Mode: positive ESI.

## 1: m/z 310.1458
100.021   0.28 [C4H6NS+]
101.024   0.05
104.997   0.09
110.071   0.06
146.026   1.00 [C5H8NO2S+]
310.146   0.62 [C16H24NO3S+ (precursor)]
Assignment: C16H24NO3S+; most likely C16H23NO3S as [M+H]+. No structure assigned. Confidence 0.98. Retention time: 2.4 min.
Possible structures for C16H23NO3S [M+H]+ (probability): CCC(C)(C)c1ccc(OCC2NC(C(=O)O)CS2)cc1 0.16; Cc1ccc(C(C)(C)C)c(OCC2NC(C(=O)O)CS2)c1 0.04; other 0.80

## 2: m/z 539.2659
120.079   0.03 [C8H10N+]
178.127   0.02 [C5H16N5O2+]
481.264   0.24
482.264   0.06
483.273   0.03 [C25H33F2N8+]
539.266   1.00 [C27H33F2N8O2+ (precursor)]
Assignment: Formula C27H32F2N8O2 ([M+H]+), rings plus double bonds: 15. No structure assigned. Retention time: 3.3 min.

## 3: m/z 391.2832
105.070   0.22 [C8H9+]
107.083   0.17 [C8H11+]
109.099   0.12 [C8H13+]
119.085   0.21 [C9H11+]
121.101   0.23 [C9H13+]
133.100   0.30 [C10H13+]
135.116   0.36 [C10H15+]
145.101   0.27 [C11H13+]
147.115   0.40 [C11H15+]
149.132   0.17 [C11H17+]
159.116   0.78 [C12H15+]
160.118   0.12
161.132   0.44 [C12H17+]
171.114   0.15
173.131   0.26 [C13H17+]
175.146   0.13 [C13H19+]
185.128   0.13
187.147   0.13 [C14H19+]
195.136   0.22 [C12H19O2+]
199.147   0.18 [C15H19+]
213.161   0.20 [C16H21+]
241.194   0.12 [C18H25+]
255.210   0.12 [C19H27+]
319.240   0.12 [C24H31+]
337.250   0.27 [C24H33O+]
338.254   0.14
355.262   1.00 [C24H35O2+]
356.264   0.40
Assignment: cholic acid, CC(CCC(=O)O)C1CCC2C3C(O)CC4CC(O)CCC4(C)C3CC(O)C12C or a close isomer (C24H40O5, [M+H-H2O]+). Likely class: Steroids and steroid derivatives. Confidence 0.93. Retention time: 4.8 min.
Possible structures (probability): 3alpha,12alpha-Dihydroxy-5beta-chol-8-en-24-oic Acid, CC(CCC(=O)O)C1CCC2C3=C(CC(O)C21C)C1(C)CCC(O)CC1CC3 as [M+H]+ 0.16; cholic acid, CC(CCC(=O)O)C1CCC2C3C(O)CC4CC(O)CCC4(C)C3CC(O)C12C as [M+H-H2O]+ 0.10; avicholic acid, CC(CCC(=O)O)C1C(O)CC2C3C(O)CC4CC(O)CCC4(C)C3CCC21C as [M+H-H2O]+ 0.03; other 0.71

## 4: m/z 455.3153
95.085   0.19 [C7H11+]
107.085   0.17 [C8H11+]
119.085   0.20 [C9H11+]
121.101   0.20 [C9H13+]
133.099   0.21 [C10H13+]
135.116   0.13 [C10H15+]
145.100   0.28 [C11H13+]
147.115   0.24 [C11H15+]
149.132   0.15 [C11H17+]
157.100   0.26 [C12H13+]
159.115   1.00 [C12H15+]
161.131   0.34 [C12H17+]
163.147   0.25 [C12H19+]
171.116   0.23 [C13H15+]
173.130   0.29 [C13H17+]
175.147   0.36 [C13H19+]
183.115   0.15 [C14H15+]
185.131   0.42 [C14H17+]
187.147   0.32 [C14H19+]
189.126   0.12 [C13H17O+]
189.162   0.16 [C14H21+]
197.132   0.14 [C15H17+]
199.146   0.15 [C15H19+]
201.163   0.19 [C15H21+]
203.141   0.21 [C14H19O+]
231.137   0.19 [C15H19O2+]
243.135   0.12
437.305   0.24
Assignment: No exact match. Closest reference: Asiatic Acid, CC1CCC2(C(=O)O)CCC3(C)C(=CCC4C5(C)CC(O)C(O)C(C)(CO)C5CCC43C)C2C1C ([M+H-H2O]+ 471.3469), shifted by -16.0313 (-CH4). That gives C29H43O4+. The scaffold is a hypothesis. Retention time: 5.2 min.

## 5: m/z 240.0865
83.048   0.09 [C5H7O+]
84.078   0.05
94.029   0.50 [C5H4NO+]
101.059   0.15 [C5H9O2+]
112.038   0.55 [C5H6NO2+]
113.038   0.06 [C9H5+]
122.022   1.00 [C6H4NO2+]
135.069   0.05
136.076   0.07 [C8H10NO+]
137.066   0.05
140.033   0.59 [C6H6NO3+]
150.053   0.08 [C8H8NO2+]
179.058   0.05
202.089   0.07
Assignment: C11H14NO5+; most likely C11H13NO5 as [M+H]+. No structure assigned. Confidence 0.98. Retention time: 0.4 min.

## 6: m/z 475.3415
95.085   0.18 [C7H11+]
119.084   0.32 [C9H11+]
133.100   0.15 [C10H13+]
145.100   0.28 [C11H13+]
147.115   0.22 [C11H15+]
149.131   0.19 [C11H17+]
159.116   0.30 [C12H15+]
161.130   0.33 [C12H17+]
163.147   0.22 [C12H19+]
173.131   0.70 [C13H17+]
174.134   0.13
175.147   0.54 [C13H19+]
185.132   0.23 [C14H17+]
187.147   1.00 [C14H19+]
188.150   0.15
189.162   0.31 [C14H21+]
193.159   0.18
199.147   0.20 [C15H19+]
201.162   0.49 [C15H21+]
203.177   0.15
205.158   0.25
219.136   0.13 [C14H19O2+]
227.179   0.17
233.151   0.54
247.166   0.26 [C16H23O2+]
393.314   0.23 [C28H41O+]
394.321   0.13 [C28H42O+•]
421.308   0.16 [C29H41O2+]
Assignment: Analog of ilexgeninA (CC1CCC2(C(=O)O)CCC3(C)C(=CCC4C5(C)CCC(O)C(C)(C(=O)O)C5CCC43C)C2C1(C)O); mass difference -27.9949, -CO. Likely C29H46O5, observed as [M+H]+. The link is tentative. Retention time: 5.2 min.

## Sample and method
Sample origin: Mus musculus
Mass spectrometer: maXis
Time: post-injection day 9
Latitude and longitude as deposited: 34.15 N, 118.14 W
Extract: 50% methanol
Treatment: DREADD stimulation
Material: fecal pellet
Method: C18 UHPLC maXis positive
Genotype: ChAT-Cre
Project: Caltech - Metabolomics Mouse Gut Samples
Keywords: mouse, fecal, cecum
MassIVE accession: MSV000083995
